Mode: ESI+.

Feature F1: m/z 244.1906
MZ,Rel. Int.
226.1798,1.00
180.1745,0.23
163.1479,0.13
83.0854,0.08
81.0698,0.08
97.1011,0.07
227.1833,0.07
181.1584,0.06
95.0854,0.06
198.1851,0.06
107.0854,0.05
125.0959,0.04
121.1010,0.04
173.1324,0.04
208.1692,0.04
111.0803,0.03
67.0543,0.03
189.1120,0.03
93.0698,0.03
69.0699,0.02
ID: Fragment formulas: 226.1798 C13H24NO2+, 180.1745 C12H22N+, 163.1479 C12H19+, 83.0854 C6H11+. Likely formula C13H25NO3 ([M+H]+, ion C13H26NO3+). Likely class: Fatty Acyls. Retention time: 4.5 min.
Candidates for C13H25NO3 [M+H]+, with the chance of each: 0.21 13-amino-13-oxotridecanoic acid, NC(=O)CCCCCCCCCCCC(=O)O (in silico); 0.79 other

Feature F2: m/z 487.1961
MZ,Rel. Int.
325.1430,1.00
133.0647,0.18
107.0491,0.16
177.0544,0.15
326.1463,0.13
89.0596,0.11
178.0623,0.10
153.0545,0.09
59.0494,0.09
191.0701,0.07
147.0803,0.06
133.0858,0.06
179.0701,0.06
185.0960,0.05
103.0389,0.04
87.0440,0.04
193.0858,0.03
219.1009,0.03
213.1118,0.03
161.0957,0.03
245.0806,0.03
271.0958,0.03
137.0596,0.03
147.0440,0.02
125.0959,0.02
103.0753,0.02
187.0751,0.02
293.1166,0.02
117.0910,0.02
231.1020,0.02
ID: Assigned ions: 325.1430 C20H21O4+, 133.0647 C9H9O+, 107.0491 C7H7O+. The ion is best explained as C26H31O9+. Retention time: 4.5 min.

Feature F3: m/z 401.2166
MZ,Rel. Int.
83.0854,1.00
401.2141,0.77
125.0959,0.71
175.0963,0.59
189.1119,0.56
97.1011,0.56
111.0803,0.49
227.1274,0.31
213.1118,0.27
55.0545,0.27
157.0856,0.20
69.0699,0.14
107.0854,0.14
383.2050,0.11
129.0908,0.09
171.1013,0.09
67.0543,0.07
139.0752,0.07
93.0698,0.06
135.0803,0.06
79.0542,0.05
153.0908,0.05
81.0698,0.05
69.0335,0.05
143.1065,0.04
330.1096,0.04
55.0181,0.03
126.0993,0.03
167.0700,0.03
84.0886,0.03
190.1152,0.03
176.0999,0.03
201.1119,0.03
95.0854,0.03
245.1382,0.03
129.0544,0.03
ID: No confident match or formula. Retention time: 4.5 min.

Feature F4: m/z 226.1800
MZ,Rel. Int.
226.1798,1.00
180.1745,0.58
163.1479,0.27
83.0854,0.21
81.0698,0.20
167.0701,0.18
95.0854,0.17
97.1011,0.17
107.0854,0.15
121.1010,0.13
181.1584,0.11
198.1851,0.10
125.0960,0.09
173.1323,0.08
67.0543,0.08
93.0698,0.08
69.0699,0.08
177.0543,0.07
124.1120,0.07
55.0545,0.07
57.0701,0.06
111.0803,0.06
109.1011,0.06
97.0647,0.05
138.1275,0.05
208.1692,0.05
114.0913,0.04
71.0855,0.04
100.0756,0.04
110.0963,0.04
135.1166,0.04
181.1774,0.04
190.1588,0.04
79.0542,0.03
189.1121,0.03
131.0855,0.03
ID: Fragment formulas: 180.1745 C12H22N+, 163.1479 C12H19+, 97.1011 C7H13+, 95.0854 C7H11+, 83.0854 C6H11+, 81.0698 C6H9+. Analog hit: FA 13:1;O2 | [M+H-H2O]+ | delta -0.9840 | +HN -O. (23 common, 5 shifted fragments) Ion formula C13H24NO2+. The scaffold is a hypothesis. May be an in-source fragment of F1. Retention time: 4.5 min.

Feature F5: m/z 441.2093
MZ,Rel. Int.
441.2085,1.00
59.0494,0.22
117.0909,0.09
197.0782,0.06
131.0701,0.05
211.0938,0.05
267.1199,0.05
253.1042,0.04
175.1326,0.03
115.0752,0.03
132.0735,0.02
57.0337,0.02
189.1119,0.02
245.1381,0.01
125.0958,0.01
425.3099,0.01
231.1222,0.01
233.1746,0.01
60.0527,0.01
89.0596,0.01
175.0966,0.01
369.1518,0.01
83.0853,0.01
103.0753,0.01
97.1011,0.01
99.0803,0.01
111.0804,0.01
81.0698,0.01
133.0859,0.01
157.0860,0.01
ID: Fragments: 197.0782 C8H14NaO4+, 117.0909 C6H13O2+, 59.0494 C3H7O+. Likely formula C20H34O9 ([M+Na]+, ion C20H34NaO9+). Retention time: 4.5 min.

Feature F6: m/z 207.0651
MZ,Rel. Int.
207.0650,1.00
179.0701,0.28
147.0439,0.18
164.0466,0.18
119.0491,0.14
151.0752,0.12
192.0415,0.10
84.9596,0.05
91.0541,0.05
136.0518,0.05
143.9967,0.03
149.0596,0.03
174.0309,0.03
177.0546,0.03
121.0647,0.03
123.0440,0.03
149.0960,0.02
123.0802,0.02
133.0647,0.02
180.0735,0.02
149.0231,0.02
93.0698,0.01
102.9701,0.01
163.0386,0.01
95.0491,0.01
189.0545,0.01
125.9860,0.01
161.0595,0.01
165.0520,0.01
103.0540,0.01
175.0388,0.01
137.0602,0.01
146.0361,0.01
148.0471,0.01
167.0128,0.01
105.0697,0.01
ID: Main product ions: 179.0701 C10H11O3+, 151.0752 C9H11O2+, 147.0439 C9H7O2+, 119.0491 C8H7O+. Likely formula C11H10O4 ([M+H]+, ion C11H11O4+). Retention time: 4.6 min.

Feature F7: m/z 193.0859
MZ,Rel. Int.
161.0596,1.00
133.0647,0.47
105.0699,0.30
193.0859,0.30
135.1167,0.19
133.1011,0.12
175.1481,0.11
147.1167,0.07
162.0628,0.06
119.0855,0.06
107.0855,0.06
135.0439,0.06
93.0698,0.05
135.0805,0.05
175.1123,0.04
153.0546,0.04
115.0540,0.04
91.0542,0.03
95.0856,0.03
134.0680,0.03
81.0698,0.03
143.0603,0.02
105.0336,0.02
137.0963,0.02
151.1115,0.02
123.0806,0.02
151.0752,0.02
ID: Assigned ions: 161.0596 C10H9O2+, 133.0647 C9H9O+. Ion formula C11H13O3+; adduct and structure open. Retention time: 4.6 min.

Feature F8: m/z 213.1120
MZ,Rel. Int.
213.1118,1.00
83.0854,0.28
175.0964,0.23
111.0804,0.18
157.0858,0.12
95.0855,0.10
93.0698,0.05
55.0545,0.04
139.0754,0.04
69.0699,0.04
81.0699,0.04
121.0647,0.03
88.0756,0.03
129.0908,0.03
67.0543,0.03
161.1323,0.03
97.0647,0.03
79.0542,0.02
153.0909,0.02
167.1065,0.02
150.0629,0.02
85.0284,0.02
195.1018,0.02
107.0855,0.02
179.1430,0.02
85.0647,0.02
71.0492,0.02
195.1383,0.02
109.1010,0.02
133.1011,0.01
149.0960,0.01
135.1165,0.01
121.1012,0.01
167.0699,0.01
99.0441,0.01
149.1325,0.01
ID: Peaks explained: 175.0964 C8H15O4+, 157.0858 C8H13O3+, 111.0804 C7H11O+, 95.0855 C7H11+, 93.0698 C7H9+, 83.0854 C6H11+. Ion formula C11H17O4+; adduct and structure open. May be an in-source fragment of F3. Retention time: 4.6 min.

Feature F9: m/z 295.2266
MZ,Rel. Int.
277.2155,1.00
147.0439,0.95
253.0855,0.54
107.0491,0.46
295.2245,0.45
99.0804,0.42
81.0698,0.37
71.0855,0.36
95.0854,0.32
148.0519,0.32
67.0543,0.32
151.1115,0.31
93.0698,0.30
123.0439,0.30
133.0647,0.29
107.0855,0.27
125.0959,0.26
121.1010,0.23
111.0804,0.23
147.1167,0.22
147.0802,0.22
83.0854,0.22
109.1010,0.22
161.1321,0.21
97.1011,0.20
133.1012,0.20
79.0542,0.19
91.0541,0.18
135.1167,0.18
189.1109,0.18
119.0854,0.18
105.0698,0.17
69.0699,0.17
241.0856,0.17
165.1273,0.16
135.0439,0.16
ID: Peaks explained: 277.2155 C18H29O2+, 107.0491 C7H7O+, 99.0804 C6H11O+, 95.0854 C7H11+, 81.0698 C6H9+, 71.0855 C5H11+. Ion formula C18H31O3+; adduct and structure open. Retention time: 4.6 min.

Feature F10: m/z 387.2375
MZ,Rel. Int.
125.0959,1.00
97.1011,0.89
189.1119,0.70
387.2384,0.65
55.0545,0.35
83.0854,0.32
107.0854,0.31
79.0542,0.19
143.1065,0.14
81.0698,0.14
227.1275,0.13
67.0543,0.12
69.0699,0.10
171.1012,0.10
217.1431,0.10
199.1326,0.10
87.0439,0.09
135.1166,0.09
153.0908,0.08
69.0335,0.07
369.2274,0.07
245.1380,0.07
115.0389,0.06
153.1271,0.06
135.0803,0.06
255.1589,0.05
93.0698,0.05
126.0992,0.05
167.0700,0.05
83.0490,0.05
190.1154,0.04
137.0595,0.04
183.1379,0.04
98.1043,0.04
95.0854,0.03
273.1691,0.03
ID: Fragment formulas: 189.1119 C9H17O4+, 125.0959 C8H13O+, 97.1011 C7H13+, 55.0545 C4H7+. Ion formula C20H35O7+; adduct and structure open. Retention time: 4.6 min.

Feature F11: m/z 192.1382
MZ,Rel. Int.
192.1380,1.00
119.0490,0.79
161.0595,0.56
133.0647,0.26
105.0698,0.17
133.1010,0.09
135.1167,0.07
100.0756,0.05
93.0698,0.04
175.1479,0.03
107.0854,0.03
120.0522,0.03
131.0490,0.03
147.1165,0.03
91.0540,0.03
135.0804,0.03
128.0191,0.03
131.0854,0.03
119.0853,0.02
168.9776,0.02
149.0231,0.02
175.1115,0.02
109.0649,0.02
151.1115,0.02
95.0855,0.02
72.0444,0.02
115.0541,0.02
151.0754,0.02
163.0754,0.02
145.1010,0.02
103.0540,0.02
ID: Peaks explained: 133.0647 C9H9O+, 119.0490 C8H7O+. Ion formula C12H18NO+; adduct and structure open. Retention time: 4.7 min.

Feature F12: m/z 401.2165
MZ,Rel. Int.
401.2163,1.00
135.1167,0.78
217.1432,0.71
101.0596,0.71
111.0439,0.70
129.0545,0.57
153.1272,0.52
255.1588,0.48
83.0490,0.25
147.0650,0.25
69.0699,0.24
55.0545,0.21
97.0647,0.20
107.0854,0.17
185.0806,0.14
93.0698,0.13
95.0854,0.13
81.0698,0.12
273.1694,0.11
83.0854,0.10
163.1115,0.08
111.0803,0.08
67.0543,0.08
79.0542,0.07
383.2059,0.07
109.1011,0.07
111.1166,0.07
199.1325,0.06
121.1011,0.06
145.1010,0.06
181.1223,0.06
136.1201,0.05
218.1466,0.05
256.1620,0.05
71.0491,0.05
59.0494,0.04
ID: Tentative composition C20H33O8+. This ion alone may not settle the call. Retention time: 4.7 min.

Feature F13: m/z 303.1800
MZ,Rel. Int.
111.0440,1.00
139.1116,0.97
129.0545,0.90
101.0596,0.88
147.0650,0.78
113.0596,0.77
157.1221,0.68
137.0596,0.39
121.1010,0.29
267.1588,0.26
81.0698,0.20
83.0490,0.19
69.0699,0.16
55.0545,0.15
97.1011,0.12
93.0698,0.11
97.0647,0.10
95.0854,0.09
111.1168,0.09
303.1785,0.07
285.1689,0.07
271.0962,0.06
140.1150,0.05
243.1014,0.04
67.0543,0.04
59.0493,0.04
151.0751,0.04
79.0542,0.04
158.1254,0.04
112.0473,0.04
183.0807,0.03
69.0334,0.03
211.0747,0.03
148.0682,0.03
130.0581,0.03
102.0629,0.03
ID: Assigned ions: 139.1116 C9H15O+, 111.0440 C6H7O2+. Ion formula C15H27O6+; adduct and structure open. Retention time: 4.7 min.

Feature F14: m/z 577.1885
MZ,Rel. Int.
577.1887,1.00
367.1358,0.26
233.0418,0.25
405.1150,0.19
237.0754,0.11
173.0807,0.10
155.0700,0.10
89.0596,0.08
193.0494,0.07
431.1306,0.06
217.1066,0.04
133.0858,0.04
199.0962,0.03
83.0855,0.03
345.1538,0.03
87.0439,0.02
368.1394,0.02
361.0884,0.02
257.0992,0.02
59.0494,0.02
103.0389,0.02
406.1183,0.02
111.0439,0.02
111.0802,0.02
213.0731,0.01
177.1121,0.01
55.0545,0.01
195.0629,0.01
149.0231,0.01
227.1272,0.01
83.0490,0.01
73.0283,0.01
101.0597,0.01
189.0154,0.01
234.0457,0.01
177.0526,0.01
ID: Assigned ions: 405.1150 C18H22NaO9+, 367.1358 C16H24NaO8+, 233.0418 C10H10NaO5+. Likely formula C26H34O13 ([M+Na]+, ion C26H34NaO13+). Retention time: 4.7 min.

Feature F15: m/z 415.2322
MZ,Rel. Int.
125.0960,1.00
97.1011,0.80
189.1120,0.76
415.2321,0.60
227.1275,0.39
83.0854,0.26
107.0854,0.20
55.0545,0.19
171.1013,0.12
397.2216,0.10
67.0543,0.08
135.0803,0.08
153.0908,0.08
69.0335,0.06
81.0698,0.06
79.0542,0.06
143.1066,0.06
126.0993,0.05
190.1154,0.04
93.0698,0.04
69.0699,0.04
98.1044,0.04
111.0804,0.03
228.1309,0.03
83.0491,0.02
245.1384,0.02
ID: Peaks explained: 227.1275 C12H19O4+, 189.1120 C9H17O4+, 125.0960 C8H13O+, 97.1011 C7H13+. Ion formula C21H35O8+; adduct and structure open. Retention time: 4.8 min.

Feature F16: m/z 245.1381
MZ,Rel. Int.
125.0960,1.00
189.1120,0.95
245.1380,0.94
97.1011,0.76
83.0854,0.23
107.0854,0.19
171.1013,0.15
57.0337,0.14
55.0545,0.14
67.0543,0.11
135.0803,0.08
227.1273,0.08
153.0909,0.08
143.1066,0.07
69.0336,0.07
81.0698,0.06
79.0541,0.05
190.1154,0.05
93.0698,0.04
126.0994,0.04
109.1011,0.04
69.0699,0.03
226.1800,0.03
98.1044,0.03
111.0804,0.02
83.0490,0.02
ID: Fragment formulas: 189.1120 C9H17O4+, 125.0960 C8H13O+, 97.1011 C7H13+. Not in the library, but it fragments like Diethyl 2-methyl-3-oxosuccinate (CCOC(=O)C(=O)C(C)C(=O)OCC) offset by +42.0470 = +C3H6. (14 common, 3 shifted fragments) Ion C12H21O5+, neutral C12H20O5. The link is tentative. Retention time: 4.8 min.

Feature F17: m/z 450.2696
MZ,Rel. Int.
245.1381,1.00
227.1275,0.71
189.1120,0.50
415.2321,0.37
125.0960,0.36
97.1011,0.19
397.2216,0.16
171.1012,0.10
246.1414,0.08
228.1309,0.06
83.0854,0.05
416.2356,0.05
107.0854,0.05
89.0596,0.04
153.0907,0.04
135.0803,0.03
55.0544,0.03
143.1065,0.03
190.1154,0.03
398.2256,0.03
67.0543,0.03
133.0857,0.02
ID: Tentative composition C21H40NO9+. Retention time: 4.8 min.

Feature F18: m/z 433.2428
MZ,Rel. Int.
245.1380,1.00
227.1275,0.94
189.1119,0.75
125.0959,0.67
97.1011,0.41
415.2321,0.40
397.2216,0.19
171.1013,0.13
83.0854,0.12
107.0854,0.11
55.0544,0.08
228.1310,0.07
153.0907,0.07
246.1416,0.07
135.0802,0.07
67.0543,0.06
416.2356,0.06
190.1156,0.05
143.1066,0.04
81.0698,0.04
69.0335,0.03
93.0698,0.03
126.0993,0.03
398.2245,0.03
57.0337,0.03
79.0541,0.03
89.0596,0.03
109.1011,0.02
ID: Main product ions: 245.1380 C12H21O5+, 227.1275 C12H19O4+, 189.1119 C9H17O4+, 125.0959 C8H13O+. Tentative composition C21H37O9+. Retention time: 4.8 min.

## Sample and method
Source given for the study: built environment
Mass spectrometer: Q Exactive
Study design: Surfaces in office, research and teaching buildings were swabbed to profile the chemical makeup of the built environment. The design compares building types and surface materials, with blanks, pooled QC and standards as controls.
Method: C18 positive ESI Q Exactive Plus
Surface location: couch_Rarmrest
Material: leather surface swab
Extract: 50% ethanol
Setting: research building
Data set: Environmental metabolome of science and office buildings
